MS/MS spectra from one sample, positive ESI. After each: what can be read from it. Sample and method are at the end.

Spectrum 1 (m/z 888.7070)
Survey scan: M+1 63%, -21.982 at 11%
93.0697; 497 = C7H9+
95.0852; 703 = C7H11+
97.1011; 129 = C7H13+
105.0695; 404 = C8H9+
107.0853; 298 = C8H11+
109.1008; 321 = C8H13+
117.0696; 580 = C9H9+
119.0851; 594 = C9H11+
121.1010; 444 = C9H13+
123.0810; 112 = C8H11O+
123.1169; 169 = C9H15+
129.0695; 248 = C10H9+
131.0852; 811 = C10H11+
133.1013; 461 = C10H13+
135.1164; 253 = C10H15+
143.0856; 176 = C11H11+
145.1011; 555 = C11H13+
147.1173; 189 = C11H15+
157.1009; 237 = C12H13+
159.1164; 488 = C12H15+
161.1319; 254 = C12H17+
171.1172; 216 = C13H15+
173.1322; 276 = C13H17+
175.1479; 149 = C13H19+
183.1170; 167 = C14H15+
185.1324; 233 = C14H17+
187.1484; 161 = C14H19+
197.1323; 120 = C15H17+
199.1487; 194 = C15H19+
201.1636; 817 = C15H21+
211.2062; 142 = C14H27O+
267.2103; 301 = C20H27+
285.2441; 1000 = C20H31N+•
569.4566; 985 = C37H61O4+
570.4596; 112
575.5049; 203 = C40H65NO+•
Result: Composition C57H94NO6+; not identified further. Class: Glycerolipids. tR 19.6 min. Energy setting: 30.

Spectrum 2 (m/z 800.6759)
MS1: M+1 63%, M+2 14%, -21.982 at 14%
93.0696; 507 = C7H9+
95.0854; 616 = C7H11+
97.1007; 294 = C7H13+
107.0852; 425 = C8H11+
109.1008; 478 = C8H13+
111.0805; 133 = C7H11O+
111.1169; 135 = C8H15+
119.0854; 140 = C9H11+
121.1010; 836 = C9H13+
123.1168; 221 = C9H15+
131.0854; 142 = C10H11+
133.1013; 141 = C10H13+
135.1167; 880 = C10H15+
149.1323; 388 = C11H17+
159.1172; 178 = C12H15+
163.1479; 373 = C12H19+
173.1331; 132 = C13H17+
177.1638; 139 = C13H21+
184.0737; 239
205.1950; 129 = C15H25+
209.1904; 189 = C14H25O+
215.1800; 253
223.2058; 136 = C15H27O+
233.1914; 152
243.2125; 211
261.2219; 190
283.2263; 312 = C17H31O3+
297.2432; 270
311.2589; 179
505.4248; 868 = C32H57O4+
515.4131; 264
529.4252; 205 = C34H57O4+
533.4551; 1000 = C34H61O4+
543.4415; 864
557.4560; 935 = C36H61O4+
571.4736; 234
Result: Level 3: TG 47:5 | C50H86O6 | [M+NH4]+. tR 19.6 min. Energy setting: 30.

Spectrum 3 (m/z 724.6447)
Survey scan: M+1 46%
81.0697; 488 = C6H9+
83.0855; 168 = C6H11+
85.1010; 94 = C6H13+
93.0702; 55 = C7H9+
95.0853; 331 = C7H11+
97.1008; 203 = C7H13+
109.1010; 233 = C8H13+
111.1170; 139 = C8H15+
121.1010; 85 = C9H13+
123.1166; 663 = C9H15+
124.1202; 125
135.1171; 89 = C10H15+
137.1325; 110 = C10H17+
149.1324; 57 = C11H17+
151.1484; 80 = C11H19+
215.1648; 41
233.2265; 48 = C17H29+
412.3492; 50
426.3635; 112
439.3770; 724 = C27H51O4+
439.4445; 61
440.3813; 714
454.3983; 55
465.3936; 616 = C29H53O4+
466.3966; 801
467.4063; 82
468.4156; 59
480.4142; 93
481.4202; 50
482.4304; 91
493.4242; 45 = C31H57O4+
494.4277; 81
549.4880; 385 = C35H65O4+
550.4911; 1000
550.5942; 73
Result: Level 3: TG 41:1 | C44H82O6 | [M+NH4]+. Only the total of carbons and double bonds is known. tR 19.6 min. Energy setting: 30.

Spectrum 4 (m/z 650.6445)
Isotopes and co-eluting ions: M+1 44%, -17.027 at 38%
69.0697; 573 = C5H9+
81.0695; 594 = C6H9+
83.0854; 877 = C6H11+
88.1120; 730
95.0853; 1000 = C7H11+
97.1009; 576 = C7H13+
109.1012; 793 = C8H13+
125.1300; 363
137.1323; 681 = C10H17+
361.3806; 434
Result: Composition C42H84NO3+; not identified further. tR 19.6 min. Energy setting: 30.

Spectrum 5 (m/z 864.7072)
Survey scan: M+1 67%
91.0539; 272 = C7H7+
93.0699; 205 = C7H9+
95.0854; 503 = C7H11+
97.1013; 142 = C7H13+
105.0699; 196 = C8H9+
107.0856; 289 = C8H11+
109.1010; 379 = C8H13+
117.0701; 222 = C9H9+
119.0853; 303 = C9H11+
121.1009; 466 = C9H13+
123.1170; 151 = C9H15+
131.0857; 278 = C10H11+
133.1014; 251 = C10H13+
135.1169; 252 = C10H15+
143.0860; 96 = C11H11+
145.1018; 165 = C11H13+
147.1169; 104 = C11H15+
149.1328; 152 = C11H17+
157.1015; 93 = C12H13+
159.1170; 155 = C12H15+
161.1329; 198 = C12H17+
163.1477; 96 = C12H19+
173.1325; 203 = C13H17+
185.1330; 98 = C14H17+
187.1483; 133 = C14H19+
201.1637; 400 = C15H21+
267.2121; 163
283.2283; 258 = C20H29N+•
285.2203; 93 = C20H29O+
311.2578; 110 = C19H35O3+
337.2741; 220
545.4554; 1000 = C35H61O4+
561.4896; 147 = C39H63NO+•
567.4419; 167
575.5065; 141 = C40H65NO+•
621.4819; 252
Result: Composition C55H94NO6+; not identified further. tR 19.7 min. Energy setting: 30.

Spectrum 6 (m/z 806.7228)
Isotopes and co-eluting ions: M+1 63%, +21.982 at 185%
88.1119; 1000
184.0725; 193 = C9H12O4+•
498.9319; 83
527.9946; 82
575.5007; 170 = C37H67O4+
Result: Composition C50H96NO6+; not identified further. tR 19.7 min. Energy setting: 30.

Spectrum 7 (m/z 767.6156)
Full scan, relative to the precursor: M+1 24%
88.1118; 59
102.1277; 50
135.1172; 35 = C10H15+
311.2611; 27
505.4244; 103 = C32H57O4+
519.4386; 76
527.4067; 130 = C32H56NaO4+
541.4210; 65 = C33H58NaO4+
767.6153; 1000 = precursor
Result: C47H84NaO6+; most likely C47H84O6 as [M+Na]+. No structure assigned. tR 19.7 min. Energy setting: 30.

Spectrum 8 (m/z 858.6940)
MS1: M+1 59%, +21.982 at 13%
95.0852; 110 = C7H11+
97.1013; 73 = C7H13+
109.1014; 78 = C8H13+
123.1174; 43 = C9H15+
717.6750; 1000 = C47H89O4+
718.6790; 97
Result: Level 3: PE 44:1 | C49H96NO8P | [M+H]+. tR 19.7 min. Energy setting: 30.

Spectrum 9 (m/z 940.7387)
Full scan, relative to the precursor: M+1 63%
105.0696; 551 = C8H9+
107.0853; 468 = C8H11+
109.1010; 383 = C8H13+
117.0697; 690 = C9H9+
119.0853; 742 = C9H11+
121.1010; 473 = C9H13+
123.1167; 161 = C9H15+
129.0698; 276 = C10H9+
131.0854; 828 = C10H11+
133.1011; 520 = C10H13+
135.1167; 301 = C10H15+
143.0856; 236 = C11H11+
145.1011; 576 = C11H13+
147.1167; 305 = C11H15+
149.1323; 145 = C11H17+
157.1007; 222 = C12H13+
159.1168; 520 = C12H15+
161.1324; 287 = C12H17+
163.1479; 114 = C12H19+
169.1015; 121 = C13H13+
171.1165; 217 = C13H15+
173.1324; 326 = C13H17+
175.1482; 198 = C13H19+
183.1167; 162 = C14H15+
185.1323; 268 = C14H17+
187.1479; 192 = C14H19+
197.1323; 168 = C15H17+
199.1481; 157 = C15H19+
201.1636; 866 = C15H21+
267.2104; 258 = C20H27+
285.2214; 188 = C20H29O+
337.2736; 799 = C21H37O3+
359.2584; 161 = C23H35O3+
621.4877; 1000 = C41H65O4+
622.4907; 140
643.4709; 126 = C43H63O4+
Result: [M+NH4]+ of TG 58:12, C61H94O6 (rule-based lipid annotation). Only the total of carbons and double bonds is known. tR 19.7 min. Energy setting: 30.

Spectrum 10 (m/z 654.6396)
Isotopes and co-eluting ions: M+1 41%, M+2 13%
73.0784; 680
88.1119; 1000
115.0760; 645 = C6H11O2+
239.9915; 571
Result: Composition C41H84NO4+; not identified further. tR 19.7 min. Energy setting: 30.

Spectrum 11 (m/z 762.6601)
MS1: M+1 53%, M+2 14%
81.0698; 131 = C6H9+
83.0854; 185 = C6H11+
93.0697; 50 = C7H9+
95.0853; 163 = C7H11+
97.1010; 106 = C7H13+
107.0853; 62 = C8H11+
109.1010; 174 = C8H13+
111.0802; 47 = C7H11O+
111.1167; 60 = C8H15+
121.1009; 252 = C9H13+
123.1167; 89 = C9H15+
125.0960; 69 = C8H13O+
135.1167; 200 = C10H15+
139.1115; 44 = C9H15O+
149.1324; 99 = C11H17+
177.1639; 47 = C13H21+
191.1792; 73 = C14H23+
195.1746; 41 = C13H23O+
205.1950; 119 = C15H25+
209.1900; 82 = C14H25O+
223.2055; 113 = C15H27O+
283.2267; 153 = C17H31O3+
297.2422; 123 = C18H33O3+
325.2738; 73 = C20H37O3+
477.3937; 76 = C30H53O4+
505.4250; 1000 = C32H57O4+
506.4290; 68
519.4406; 481 = C33H59O4+
533.4565; 441 = C34H61O4+
561.4868; 75 = C36H65O4+
Result: [M+NH4]+ of TG 44:3, C47H84O6 (rule-based lipid annotation). Sum composition; the individual chains are not resolved. tR 19.8 min. Energy setting: 30.

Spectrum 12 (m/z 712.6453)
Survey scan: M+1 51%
81.0697; 236 = C6H9+
85.1014; 147 = C6H13+
95.0854; 312 = C7H11+
97.1013; 185 = C7H13+
109.1007; 177 = C8H13+
119.0854; 152 = C9H11+
123.1165; 148 = C9H15+
153.1092; 116
285.2216; 191 = C20H29O+
286.2267; 161
425.3658; 137
453.3937; 1000 = C28H53O4+
467.4122; 159
481.4248; 213 = C30H57O4+
509.4543; 265 = C32H61O4+
523.4727; 363 = C33H63O4+
537.4956; 157
Result: Level 3: TG 40:0 | C43H82O6 | [M+NH4]+. tR 19.8 min. Energy setting: 30.

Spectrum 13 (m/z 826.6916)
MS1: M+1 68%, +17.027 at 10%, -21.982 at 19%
91.0541; 312 = C7H7+
93.0697; 327 = C7H9+
95.0853; 672 = C7H11+
97.1010; 199 = C7H13+
105.0696; 267 = C8H9+
107.0853; 259 = C8H11+
109.1009; 445 = C8H13+
117.0696; 163 = C9H9+
119.0853; 427 = C9H11+
121.1009; 635 = C9H13+
123.1166; 212 = C9H15+
131.0854; 209 = C10H11+
133.1009; 336 = C10H13+
135.1167; 450 = C10H15+
145.1008; 189 = C11H13+
147.1166; 215 = C11H15+
149.1321; 233 = C11H17+
159.1167; 233 = C12H15+
161.1324; 500 = C12H17+
173.1325; 137 = C13H17+
175.1481; 198 = C13H19+
191.1791; 125 = C14H23+
201.1638; 156 = C15H21+
241.1953; 201 = C18H25+
259.2057; 176 = C18H27O+
283.2267; 214 = C17H31O3+
325.2736; 270 = C20H37O3+
339.2894; 129 = C21H39O3+
507.4409; 385 = C32H59O4+
533.4562; 1000 = C34H61O4+
541.4256; 473 = C35H57O4+
555.4398; 132 = C36H59O4+
561.4876; 253 = C36H65O4+
569.4568; 198 = C37H61O4+
583.4722; 542 = C38H63O4+
597.4874; 149 = C39H65O4+
Result: Level 3: TG 49:6 | C52H88O6 | [M+NH4]+. Sum composition; the individual chains are not resolved. tR 19.8 min. Energy setting: 30.

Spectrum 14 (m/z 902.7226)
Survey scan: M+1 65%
95.0853; 1000 = C7H11+
96.0891; 263
105.0699; 561 = C8H9+
107.0851; 497 = C8H11+
109.1010; 555 = C8H13+
117.0700; 831 = C9H9+
118.0730; 217
119.0852; 888 = C9H11+
120.0885; 238
121.1008; 577 = C9H13+
123.1172; 218 = C9H15+
129.0704; 363 = C10H9+
131.0856; 875 = C10H11+
133.1010; 521 = C10H13+
135.1170; 395 = C10H15+
143.0862; 314 = C11H11+
145.1010; 504 = C11H13+
147.1171; 278 = C11H15+
149.1326; 226 = C11H17+
157.1007; 246 = C12H13+
159.1168; 332 = C12H15+
161.1326; 364 = C12H17+
173.1324; 271 = C13H17+
185.1329; 249 = C14H17+
187.1485; 252 = C14H19+
201.1636; 830 = C15H21+
202.1680; 363
268.2151; 217
299.2584; 578 = C18H35O3+
300.2607; 562
325.2742; 265
583.4746; 345 = C41H61NO+•
584.4756; 887
585.4809; 789
589.5217; 218 = C41H67NO+•
590.5283; 226 = C41H68NO+
Result: Composition C58H96NO6+; not identified further. Class: Glycerolipids. tR 19.8 min. Energy setting: 30.

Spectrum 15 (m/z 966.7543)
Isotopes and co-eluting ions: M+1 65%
105.0695; 643 = C8H9+
107.0852; 503 = C8H11+
109.1010; 388 = C8H13+
117.0697; 755 = C9H9+
119.0853; 928 = C9H11+
121.1008; 625 = C9H13+
123.1168; 156 = C9H15+
129.0695; 293 = C10H9+
131.0854; 1000 = C10H11+
133.1012; 701 = C10H13+
135.1164; 295 = C10H15+
143.0852; 228 = C11H11+
145.1009; 686 = C11H13+
147.1166; 387 = C11H15+
149.1327; 155 = C11H17+
157.1009; 269 = C12H13+
159.1164; 598 = C12H15+
161.1320; 348 = C12H17+
163.1483; 158 = C12H19+
171.1173; 220 = C13H15+
173.1321; 391 = C13H17+
175.1475; 240 = C13H19+
183.1175; 181
185.1315; 330 = C14H17+
187.1487; 212 = C14H19+
189.1641; 156 = C14H21+
197.1332; 136
199.1484; 189 = C15H19+
201.1635; 820 = C15H21+
203.1795; 194 = C15H23+
267.2097; 279 = C20H27+
285.2214; 199 = C20H29O+
361.2740; 233 = C23H37O3+
363.2881; 593 = C23H39O3+
645.4863; 185 = C43H65O4+
647.5037; 968 = C43H67O4+
Result: [M+NH4]+ of TG 60:13, C63H96O6 (rule-based lipid annotation). Sum composition; the individual chains are not resolved. tR 19.8 min. Energy setting: 30.

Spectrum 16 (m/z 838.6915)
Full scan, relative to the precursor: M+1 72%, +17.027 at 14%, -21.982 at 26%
91.0539; 247 = C7H7+
93.0696; 315 = C7H9+
95.0854; 504 = C7H11+
97.1012; 147 = C7H13+
105.0697; 225 = C8H9+
107.0852; 216 = C8H11+
109.1008; 302 = C8H13+
111.0804; 99 = C7H11O+
117.0696; 305 = C9H9+
119.0852; 296 = C9H11+
121.1010; 441 = C9H13+
123.1167; 136 = C9H15+
129.0701; 148 = C10H9+
131.0852; 421 = C10H11+
133.1015; 181 = C10H13+
135.1167; 365 = C10H15+
143.0859; 112 = C11H11+
145.1010; 271 = C11H13+
147.1173; 126 = C11H15+
149.1329; 155 = C11H17+
159.1167; 264 = C12H15+
161.1329; 118 = C12H17+
171.1177; 114
173.1331; 142 = C13H17+
185.1331; 105
197.1324; 118 = C15H17+
201.1635; 535 = C15H21+
205.1954; 149 = C15H25+
223.2054; 99 = C15H27O+
267.2110; 134 = C20H27+
297.2422; 577 = C18H33O3+
325.2730; 654 = C20H37O3+
379.2834; 124 = C23H39O4+
519.4406; 1000 = C33H59O4+
581.4538; 438 = C38H61O4+
609.4871; 377 = C40H65O4+
Result: Lipid: TG 50:7 (C53H88O6, [M+NH4]+). tR 19.8 min. Energy setting: 30.

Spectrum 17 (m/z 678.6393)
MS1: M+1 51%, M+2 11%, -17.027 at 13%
81.0699; 161 = C6H9+
83.0854; 762 = C6H11+
85.1011; 370 = C6H13+
88.1121; 239 = C5H14N+
95.0854; 349 = C7H11+
97.1009; 1000 = C7H13+
109.1013; 178 = C8H13+
111.1163; 790 = C8H15+
123.1179; 142
125.1324; 290 = C9H17+
153.1622; 147
191.8985; 137
231.2113; 212 = C17H27+
245.2266; 172 = C18H29+
250.2523; 557 = C17H32N+
250.2819; 139
263.2345; 161
Result: Tentative composition C43H84NO4+. tR 19.8 min. Energy setting: 30.

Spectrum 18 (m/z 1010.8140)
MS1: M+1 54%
109.1007; 71 = C8H13+
121.1010; 49 = C9H13+
265.2523; 117 = C18H33O+
310.3105; 328 = C20H40NO+
603.5346; 1000 = C39H71O4+
604.5379; 95
Result: C59H113NO9P+; most likely C59H112NO9P as [M+H]+. No structure assigned. tR 19.8 min. Energy setting: 30.
Candidates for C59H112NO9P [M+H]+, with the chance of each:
- CCCCCCCCC=CCCCCCCCC(=O)OCC(COP(=O)(O)OCCNC(=O)CCCCCCCCCCCCCCCCC)OC(=O)CCCCCCCC=CCCCCCCCC, p=0.44
- other, p=0.56

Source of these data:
Sample origin: Caenorhabditis elegans
MS platform: Thermo Orbitrap ID-X Tribrid
Study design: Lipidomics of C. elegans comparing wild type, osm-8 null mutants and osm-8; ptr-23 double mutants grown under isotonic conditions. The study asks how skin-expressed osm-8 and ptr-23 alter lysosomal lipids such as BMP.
Sample: medium: NGM plates with OP50, 51 mM NaCl; time: day 1 adult; genotype: osm-8(dr170) ptr-23(dr180) double mutant; method: positive mode lipidomics, C18; material: whole worms (day 1 adults)
Data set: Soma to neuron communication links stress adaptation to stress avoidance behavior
